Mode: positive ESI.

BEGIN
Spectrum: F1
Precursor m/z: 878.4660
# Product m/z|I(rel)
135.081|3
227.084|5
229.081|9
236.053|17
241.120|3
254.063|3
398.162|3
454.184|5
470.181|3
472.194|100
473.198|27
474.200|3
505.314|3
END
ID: No confident match or formula. Retention time: 8.0 min.

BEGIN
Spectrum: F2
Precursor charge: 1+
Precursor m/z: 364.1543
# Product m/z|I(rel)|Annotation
69.071|15|C5H9+
71.086|9|C5H11+
73.066|20|C4H9O+
101.061|47|C5H9O2+
105.071|62|C8H9+
107.086|9|C8H11+
111.045|9|C6H7O2+
113.060|11|C6H9O2+
115.076|39|C6H11O2+
117.055|15|C5H9O3+
121.066|26|C8H9O+
129.055|19|C6H9O3+
129.092|17|C7H13O2+
135.081|9|C9H11O+
143.070|9|C7H11O3+
163.075|10|
165.092|18|C10H13O2+
170.045|9|C7H8NO4+
207.102|14|C12H15O3+
211.112|10|C15H15O+
239.107|13|C16H15O2+
263.107|100|C18H15O2+
264.111|21|
273.074|10|
273.185|20|
283.169|16|
288.139|11|C20H18NO+ (C2H4O3 lost)
301.180|21|
304.133|10|C20H18NO2+ (C2H4O2 lost)
306.149|33|C20H20NO2+ (C2H2O2 lost)
318.151|14|C21H20NO2+ (CH2O2 lost)
329.174|12|
334.144|13|C21H20NO3+ (CH2O lost)
336.161|15|C21H22NO3+ (CO lost)
346.143|11|C22H20NO3+ (H2O lost)
364.155|32|C22H22NO4+ (precursor)
END
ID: Best ion formula, uncertain: C22H22NO4+. Estimated probability 0.90. Retention time: 8.3 min.

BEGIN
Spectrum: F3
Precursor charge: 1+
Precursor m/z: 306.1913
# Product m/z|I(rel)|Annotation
55.055|4|
69.071|3|
71.087|13|C5H11+
73.066|26|C4H9O+
83.086|11|C6H11+
93.071|11|C7H9+
95.086|3|
101.024|5|C4H5O3+
101.060|100|C5H9O2+
102.064|6|
105.071|95|C8H9+
106.074|10|
111.081|19|C7H11O+
115.076|6|C6H11O2+
121.065|6|C8H9O+
129.019|3|
129.092|79|C7H13O2+
130.095|7|
139.076|24|C8H11O2+
155.070|9|C8H11O3+
157.086|4|C8H13O3+
163.075|3|
167.000|3|
191.034|3|
193.102|4|
194.995|4|
195.011|7|
211.133|7|C12H19O3+ (C2H9NO3 lost)
217.107|4|C10H17O5+ (C4H11NO lost)
219.066|5|
229.143|15|C12H21O4+ (C2H7NO2 lost)
230.147|3|
243.159|37|C13H23O4+ (CH5NO2 lost)
244.162|6|
271.154|50|C14H23O5+ (H2O + NH3 lost)
272.158|8|
END
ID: Ion C14H28NO6+, likely [M+NH4]+ of C14H24O6; structure open. Estimated probability 0.97. Retention time: 8.2 min.

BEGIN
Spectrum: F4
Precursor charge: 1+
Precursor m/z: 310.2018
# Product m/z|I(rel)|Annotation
72.082|61|C4H10N+
73.085|3|
81.071|3|C6H9+
86.097|3|C5H12N+
93.071|7|C7H9+
105.071|4|C8H9+
107.086|2|C8H11+
109.065|3|C7H9O+
114.092|13|C6H12NO+
118.087|54|C5H12NO2+
119.091|3|
121.065|3|
121.102|3|C9H13+
132.102|2|C6H14NO2+
133.102|15|C10H13+
134.105|2|
142.087|3|C7H12NO2+
147.117|18|C11H15+
148.121|2|
149.133|2|
151.077|3|
151.112|100|C10H15O+
152.115|12|
165.128|4|C11H17O+
175.112|6|C12H15O+
193.123|9|C12H17O2+
239.126|3|
246.185|10|C16H24NO+ (CH2O2 + H2O lost)
264.196|37|C16H26NO2+ (CH2O2 lost)
265.199|9|
292.191|3|C17H26NO3+ (H2O lost)
310.202|3|C17H28NO4+ (precursor)
END
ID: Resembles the [M+H]+ spectrum of JA-L-Ile (CCC=CCC1C(=O)CCC1CC(=O)NC(C(=O)O)C(C)CC, m/z 324.2169); the precursor differs by -CH2. (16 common, 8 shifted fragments) That gives C17H27NO4 ([M+H]+). Likely change: one CH2 fewer (demethylated form or lower homolog). The scaffold is a hypothesis. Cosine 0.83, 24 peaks. Retention time: 7.8 min.

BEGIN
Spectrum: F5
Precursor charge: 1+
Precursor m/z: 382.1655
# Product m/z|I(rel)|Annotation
101.060|3|
105.071|11|C8H9+
117.055|2|
121.065|2|
151.039|100|C8H7O3+
152.043|7|
159.117|10|C12H15+
161.108|5|
177.091|2|
183.117|2|
185.133|3|
187.112|2|
205.086|20|C12H13O3+
206.090|2|
211.112|11|C15H15O+
212.118|2|
213.128|5|C15H17O+
233.081|49|C13H13O4+
234.084|6|
239.107|7|C16H15O2+
271.169|8|
272.172|3|
299.165|4|
336.159|7|C21H22NO3+ (CH2O2 lost)
354.170|3|
364.155|2|
365.066|8|
382.164|3|C22H24NO5+ (precursor)
END
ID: The ion is C22H24NO5+. Possibly formed in the source. Estimated probability 0.97. Retention time: 7.9 min.

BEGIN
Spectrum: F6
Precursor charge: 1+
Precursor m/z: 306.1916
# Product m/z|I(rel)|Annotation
55.055|2|
71.087|8|C5H11+
73.066|16|C4H9O+
83.086|5|C6H11+
85.029|4|
89.061|2|
93.071|5|C7H9+
101.024|3|
101.061|46|C5H9O2+
105.038|2|
105.071|100|C8H9+
106.074|9|
109.065|2|
111.081|6|C7H11O+
115.076|4|
121.065|4|C8H9O+
129.092|27|C7H13O2+
139.076|9|C8H11O2+
155.070|4|
163.133|4|
173.081|8|C8H13O4+
177.018|2|
191.035|3|
211.132|3|
219.066|4|
229.143|6|C12H21O4+ (C2H7NO2 lost)
232.121|4|
241.128|4|
271.154|23|C14H23O5+ (H2O + NH3 lost)
272.157|4|
END
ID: Ion C14H28NO6+, likely [M+NH4]+ of C14H24O6; structure open. Estimated probability 0.95. Retention time: 8.0 min.

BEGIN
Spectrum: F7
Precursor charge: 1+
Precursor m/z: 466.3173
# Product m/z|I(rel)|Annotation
76.040|24|C2H6NO2+
85.066|4|C5H9O+
107.086|5|C8H11+
135.081|12|
139.076|5|
145.102|5|C11H13+
147.117|4|C11H15+
158.081|24|C7H12NO3+
159.117|9|C12H15+
167.071|4|
187.112|5|
199.148|10|C15H19+
201.128|6|
209.117|28|
209.133|15|C16H17+
211.148|6|C16H19+
213.164|18|C16H21+
225.164|7|C17H21+
227.144|22|C16H19O+
227.179|12|C17H23+
228.147|4|
229.122|6|
229.159|4|
241.159|4|C17H21O+
241.195|7|C18H25+
243.176|4|C17H23O+
293.226|4|
295.242|5|
319.242|44|C24H31+
320.246|15|
337.253|89|C24H33O+
338.256|26|
412.285|100|C26H38NO3+ (3 H2O lost)
413.288|32|
414.291|4|
430.298|6|C26H40NO4+ (2 H2O lost)
END
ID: C26H43NO6, [M+H]+: glycocholic acid or an isomer (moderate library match). CC(CCC(=O)NCC(=O)O)C1CCC2C3C(O)CC4CC(O)CCC4(C)C3CC(O)C12C. Class: Steroids and steroid derivatives. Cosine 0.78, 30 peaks. Retention time: 7.8 min.

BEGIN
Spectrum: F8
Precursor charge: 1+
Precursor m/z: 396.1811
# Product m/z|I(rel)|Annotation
101.061|16|C5H9O2+
105.071|35|C8H9+
121.065|14|C8H9O+
124.040|11|C6H6NO2+
151.039|26|C8H7O3+
163.076|21|C10H11O2+
170.045|21|C7H8NO4+
183.117|18|C14H15+
185.133|17|C14H17+
211.112|34|C15H15O+
212.118|10|
213.128|17|C15H17O+
223.113|11|C16H15O+
235.113|12|C17H15O+
239.107|27|C16H15O2+
251.107|16|C17H15O2+
253.123|11|C17H17O2+
263.107|100|C18H15O2+
264.110|21|
265.121|14|
288.139|10|C20H18NO+
290.154|11|C20H20NO+
300.138|16|C21H18NO+ (C2H8O4 lost)
303.138|15|C21H19O2+ (C2H7NO3 lost)
306.149|12|C20H20NO2+ (C3H6O3 lost)
308.165|30|C20H22NO2+ (C3H4O3 lost)
316.134|22|C21H18NO2+ (C2H8O3 lost)
318.149|55|C21H20NO2+ (C2H6O3 lost)
319.158|22|C21H21NO2+•
320.162|11|
336.160|69|C21H22NO3+ (C2H4O2 lost)
337.165|22|
346.144|21|C22H20NO3+ (CH6O2 lost)
364.154|30|C22H22NO4+ (CH4O lost)
378.170|15|C23H24NO4+ (H2O lost)
396.186|11|C23H26NO5+ (precursor)
END
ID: Ion C23H26NO5+, likely [M+H]+ of C23H25NO5; structure open. Estimated probability 0.80. Retention time: 7.8 min.

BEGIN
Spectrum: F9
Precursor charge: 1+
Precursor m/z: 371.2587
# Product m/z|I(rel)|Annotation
93.071|3|C7H9+
95.086|5|C7H11+
101.060|4|
105.070|6|C8H9+
109.102|3|C8H13+
121.065|7|
145.102|4|C11H13+
157.101|6|C12H13+
159.117|6|C12H15+
175.112|4|
193.123|4|C12H17O2+
197.133|9|C15H17+
199.149|4|C15H19+
209.133|6|C16H17+
211.148|9|C16H19+
223.149|3|C17H19+
225.164|5|C17H21+
227.143|10|C16H19O+
241.159|5|C17H21O+
243.174|5|C17H23O+
245.154|4|C16H21O2+
253.159|5|C18H21O+
259.170|4|C17H23O2+
281.190|4|
293.190|4|
299.201|4|
307.242|4|C23H31+ (CH2O2 + H2O lost)
311.201|7|
317.227|17|C24H29+ (3 H2O lost)
318.231|5|
335.237|61|C24H31O+ (2 H2O lost)
336.240|19|
353.248|100|C24H33O2+ (H2O lost)
354.251|28|
355.257|5|
371.258|48|C24H35O3+ (precursor)
END
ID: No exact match. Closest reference: 12-Ketolithocholic acid, CC(CCC(=O)O)C1CCC2C3CCC4CC(O)CCC4(C)C3CC(=O)C12C ([M+H-H2O]+ 373.2737), shifted by -2.0157 (-H2). 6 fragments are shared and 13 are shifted. Ion formula C24H35O3+. The scaffold is a hypothesis. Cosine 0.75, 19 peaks. Retention time: 7.9 min.

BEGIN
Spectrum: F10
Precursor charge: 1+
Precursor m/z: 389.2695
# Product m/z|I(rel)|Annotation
57.071|5|C4H9+
71.087|10|C5H11+
95.086|8|C7H11+
101.060|5|C5H9O2+
105.070|6|C8H9+
149.024|76|C8H5O3+
165.091|6|C10H13O2+
167.034|6|C8H7O4+
175.112|5|C12H15O+
193.123|7|C12H17O2+
197.133|6|C15H17+
199.149|6|C15H19+
209.133|7|C16H17+
211.148|7|C16H19+
225.164|6|C17H21+
227.143|12|C16H19O+
229.159|7|C16H21O+
235.148|10|
243.138|6|C16H19O2+
245.154|23|C16H21O2+
253.158|15|
271.169|17|C18H23O2+
285.185|5|C19H25O2+
297.185|8|
307.242|6|C23H31+ (CH6O4 lost)
311.201|8|C21H27O2+ (C3H10O2 lost)
317.227|25|C24H29+ (H8O4 lost)
318.230|8|
325.252|6|C23H33O+ (CH2O2 + H2O lost)
335.237|77|C24H31O+ (3 H2O lost)
336.240|22|
353.247|100|C24H33O2+ (2 H2O lost)
354.251|27|
371.258|34|C24H35O3+ (H2O lost)
372.261|10|
389.271|6|C24H37O4+ (precursor)
END
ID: The ion is C24H37O4+. Likely class: Steroids and steroid derivatives. Estimated probability 1.00. Retention time: 7.9 min.

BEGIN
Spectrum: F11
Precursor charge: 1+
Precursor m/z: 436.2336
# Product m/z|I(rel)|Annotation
57.035|4|C3H5O+
71.087|4|C5H11+
101.060|4|
105.070|4|C8H9+
109.029|5|C6H5O2+
115.076|2|
117.055|100|C5H9O3+
118.058|5|
121.066|3|
129.055|2|
135.081|34|C9H11O+
136.084|3|
153.055|3|
165.055|2|
165.091|3|
173.096|17|C12H13O+
181.086|2|
191.107|4|
209.118|87|C12H17O3+
210.121|12|
213.128|3|
241.123|4|C16H17O2+
251.128|14|C14H19O4+
252.132|2|
273.076|3|
273.133|13|C13H21O6+
274.135|2|
318.149|2|
END
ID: Ion C23H34NO7+, likely [M+NH4]+ of C23H30O7; structure open. Likely class: Benzene and substituted derivatives. Estimated probability 0.96. Retention time: 7.8 min.
Structure candidates for C23H30O7 [M+NH4]+, most likely first: CC(=O)OCC(O)COc1ccc(C(C)(C)c2ccc(OCC(O)CO)cc2)cc1 (in silico): 20%; CC(=O)OC(CO)COc1ccc(C(C)(C)c2ccc(OCC(O)CO)cc2)cc1 (in silico): 4%; none of these: 76%

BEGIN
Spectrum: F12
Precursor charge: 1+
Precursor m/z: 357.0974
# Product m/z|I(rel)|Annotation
101.061|4|C5H9O2+
105.071|4|
135.081|3|
139.076|2|
151.039|6|C8H7O3+
179.034|7|C9H7O4+
189.055|2|
311.091|9|C18H15O5+ (CH2O2 lost)
313.107|5|C18H17O5+ (CO2 lost)
324.063|12|C18H12O6+•
325.067|3|
339.087|100|C19H15O6+ (H2O lost)
340.090|23|
341.093|2|
357.097|5|C19H17O7+ (precursor)
END
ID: Ion C19H17O7+, likely [M+H]+ of C19H16O7; structure open. Estimated probability 0.95. Retention time: 7.8 min.

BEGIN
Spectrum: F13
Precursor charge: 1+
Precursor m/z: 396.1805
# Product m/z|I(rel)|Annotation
101.061|8|C5H9O2+
105.071|100|C8H9+
106.074|8|
107.086|10|C8H11+
111.045|12|C6H7O2+
117.055|14|C5H9O3+
121.065|20|C8H9O+
129.055|11|C6H9O3+
134.097|8|C9H12N+
159.117|12|C12H15+
163.076|36|C10H11O2+
170.045|13|C7H8NO4+
183.117|12|C14H15+
185.133|15|C14H17+
211.112|32|C15H15O+
212.119|9|
213.128|11|C15H17O+
239.107|22|C16H15O2+
251.107|8|C17H15O2+
253.123|10|C17H17O2+
263.107|41|C18H15O2+
264.110|9|
293.153|7|
300.137|9|
303.138|11|C21H19O2+ (C2H7NO3 lost)
308.165|16|C20H22NO2+ (C3H4O3 lost)
316.134|15|C21H18NO2+ (C2H8O3 lost)
318.149|39|C21H20NO2+ (C2H6O3 lost)
319.159|19|C21H21NO2+•
334.144|8|C21H20NO3+ (C2H6O2 lost)
336.160|46|C21H22NO3+ (C2H4O2 lost)
337.165|8|
346.144|19|C22H20NO3+ (CH6O2 lost)
364.154|20|C22H22NO4+ (CH4O lost)
378.171|10|C23H24NO4+ (H2O lost)
396.182|10|C23H26NO5+ (precursor)
END
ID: The ion is C23H26NO5+. Estimated probability 0.99. Retention time: 8.0 min.

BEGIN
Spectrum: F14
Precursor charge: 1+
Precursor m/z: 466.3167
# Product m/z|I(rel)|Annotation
76.040|22|C2H6NO2+
85.066|6|C5H9O+
101.061|6|
105.071|6|C8H9+
107.086|5|C8H11+
121.102|5|C9H13+
135.081|11|
145.101|5|C11H13+
147.117|5|C11H15+
158.081|19|C7H12NO3+
159.117|11|C12H15+
199.149|11|C15H19+
201.164|5|C15H21+
209.117|16|
209.133|20|C16H17+
211.149|9|C16H19+
213.164|17|C16H21+
225.164|8|C17H21+
227.143|24|C16H19O+
227.179|12|
229.159|6|
241.160|4|C17H21O+
241.195|7|C18H25+
243.175|5|C17H23O+
255.175|5|C18H23O+
293.227|5|
295.243|5|
309.259|5|
319.242|54|C24H31+
320.246|16|
337.253|100|C24H33O+
338.256|26|
412.285|94|C26H38NO3+ (3 H2O lost)
413.288|29|
429.300|28|
430.302|16|
END
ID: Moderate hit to glycocholic acid, CC(CCC(=O)NCC(=O)O)C1CCC2C3C(O)CC4CC(O)CCC4(C)C3CC(O)C12C; C26H43NO6 as [M+H]+. The formula is firmer than the structure. Class: Steroids and steroid derivatives. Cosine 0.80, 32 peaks. Retention time: 8.0 min.

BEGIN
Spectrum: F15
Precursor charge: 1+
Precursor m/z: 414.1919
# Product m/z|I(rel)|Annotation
157.101|4|
170.045|7|C7H8NO4+
183.117|6|C14H15+
185.133|18|C14H17+
186.137|4|
188.056|5|C7H10NO5+
209.133|11|C16H17+
211.112|20|C15H15O+
212.116|5|
213.128|14|C15H17O+
221.133|4|
237.127|30|C17H17O+
238.131|7|
239.107|20|C16H15O2+
240.111|4|
241.123|5|C16H17O2+
243.138|5|C16H19O2+
245.154|5|C16H21O2+
253.122|4|C17H17O2+
263.107|7|C18H15O2+
265.122|100|C18H17O2+
266.126|21|
267.138|6|C18H19O2+
271.133|8|C17H19O3+
297.148|5|C19H21O3+
306.149|7|C20H20NO2+
308.165|4|
318.149|7|C21H20NO2+ (C2H8O4 lost)
334.145|6|C21H20NO3+ (C2H8O3 lost)
336.160|29|C21H22NO3+ (C2H6O3 lost)
337.161|5|
346.144|5|C22H20NO3+ (CH8O3 lost)
354.170|16|C21H24NO4+ (C2H4O2 lost)
355.175|4|
364.155|11|C22H22NO4+ (CH6O2 lost)
382.165|8|C22H24NO5+ (CH4O lost)
END
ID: The ion is C23H28NO6+. Estimated probability 1.00. Retention time: 7.8 min.
Structure candidates for C23H29NO7 [M+H-H2O]+, most likely first: Fusarin F, CC=C(C=C(C)C=C(C)C=CC=C(C)C(=O)C1(O)C(=O)NC2(CCO)OC21)C(=O)OC: 10%; none of these: 90%

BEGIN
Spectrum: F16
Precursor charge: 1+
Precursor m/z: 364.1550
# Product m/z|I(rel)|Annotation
69.071|31|C5H9+
73.066|17|C4H9O+
86.097|7|C5H12N+
87.081|11|C5H11O+
101.060|39|C5H9O2+
105.071|100|C8H9+
106.074|7|
107.086|12|C8H11+
109.102|5|C8H13+
113.060|7|C6H9O2+
115.076|66|C6H11O2+
117.055|10|C5H9O3+
120.082|6|C8H10N+
121.065|12|C8H9O+
129.092|15|C7H13O2+
135.081|9|C9H11O+
143.071|9|C7H11O3+
155.070|12|C8H11O3+
163.075|14|C10H11O2+
181.087|5|C10H13O3+
211.113|9|C15H15O+
239.107|10|C16H15O2+
263.107|95|C18H15O2+
264.109|20|
273.075|9|
278.155|7|C19H20NO+ (C3H2O3 lost)
288.139|6|C20H18NO+ (C2H4O3 lost)
299.127|6|
304.133|11|C20H18NO2+ (C2H4O2 lost)
305.139|5|
306.149|46|C20H20NO2+ (C2H2O2 lost)
318.151|14|C21H20NO2+ (CH2O2 lost)
329.161|14|
336.161|8|C21H22NO3+ (CO lost)
346.142|6|
364.154|14|C22H22NO4+ (precursor)
END
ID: Best ion formula, uncertain: C22H22NO4+. Estimated probability 0.90. Retention time: 7.8 min.

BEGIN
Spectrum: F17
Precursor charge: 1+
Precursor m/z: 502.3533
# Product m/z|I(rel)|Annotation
73.066|27|C4H9O+
76.040|23|C2H6NO2+
101.060|60|C5H9O2+
105.070|44|C8H9+
107.050|38|C7H7O+
115.076|33|C6H11O2+
130.087|67|C6H12NO2+
135.081|28|C9H11O+
151.039|24|C8H7O3+
170.045|22|C7H8NO4+
185.133|76|C14H17+
209.134|25|
211.112|66|C15H15O+
213.128|48|C15H17O+
239.107|36|C16H15O2+
241.122|70|C16H17O2+
245.153|23|C16H21O2+
255.102|24|C16H15O3+
306.149|25|
318.149|33|
319.242|56|
334.144|28|
336.160|65|
337.253|100|C24H33O+
338.256|36|
346.144|24|
364.155|41|
412.286|26|C26H38NO3+ (C4H10O2 lost)
424.174|22|
429.300|35|C27H41O4+ (C3H7NO lost)
430.301|32|
466.332|76|C30H44NO3+ (2 H2O lost)
467.337|34|
484.342|76|C30H46NO4+ (H2O lost)
485.344|29|
502.354|98|C30H48NO5+ (precursor)
END
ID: Level 4: C30H48NO5+. Retention time: 8.2 min.

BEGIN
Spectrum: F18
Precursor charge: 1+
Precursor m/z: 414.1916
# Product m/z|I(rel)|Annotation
73.029|18|C3H5O2+
93.071|21|C7H9+
170.045|21|C7H8NO4+
175.075|17|C11H11O2+
183.117|14|C14H15+
185.133|65|C14H17+
188.055|14|C7H10NO5+
211.112|62|C15H15O+
212.117|16|
213.128|39|C15H17O+
237.128|33|C17H17O+
239.107|47|C16H15O2+
241.122|29|C16H17O2+
243.138|14|C16H19O2+
245.154|23|C16H21O2+
247.112|15|C18H15O+
253.123|14|C17H17O2+
263.107|19|C18H15O2+
265.123|76|C18H17O2+
266.125|20|
271.133|22|C17H19O3+
293.117|36|C19H17O3+
306.149|18|C20H20NO2+
318.149|25|C21H20NO2+ (C2H8O4 lost)
325.143|29|
334.144|20|C21H20NO3+ (C2H8O3 lost)
336.160|100|C21H22NO3+ (C2H6O3 lost)
337.162|14|
346.144|17|C22H20NO3+ (CH8O3 lost)
354.170|72|C21H24NO4+ (C2H4O2 lost)
355.174|19|
364.154|41|C22H22NO4+ (CH6O2 lost)
371.185|34|C22H27O5+ (HNCO lost)
382.165|33|C22H24NO5+ (CH4O lost)
396.181|20|C23H26NO5+ (H2O lost)
414.189|26|C23H28NO6+ (precursor)
END
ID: The ion is C23H28NO6+. Estimated probability 0.97. Retention time: 8.0 min.

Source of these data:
Sample origin: Fusarium fujikuroi
Instrument: Q Exactive
Sample metadata: medium: low-nitrogen ICI medium (6 mM NH4NO3); treatment: unconditioned medium control; material: culture extract
Study: Fusarium
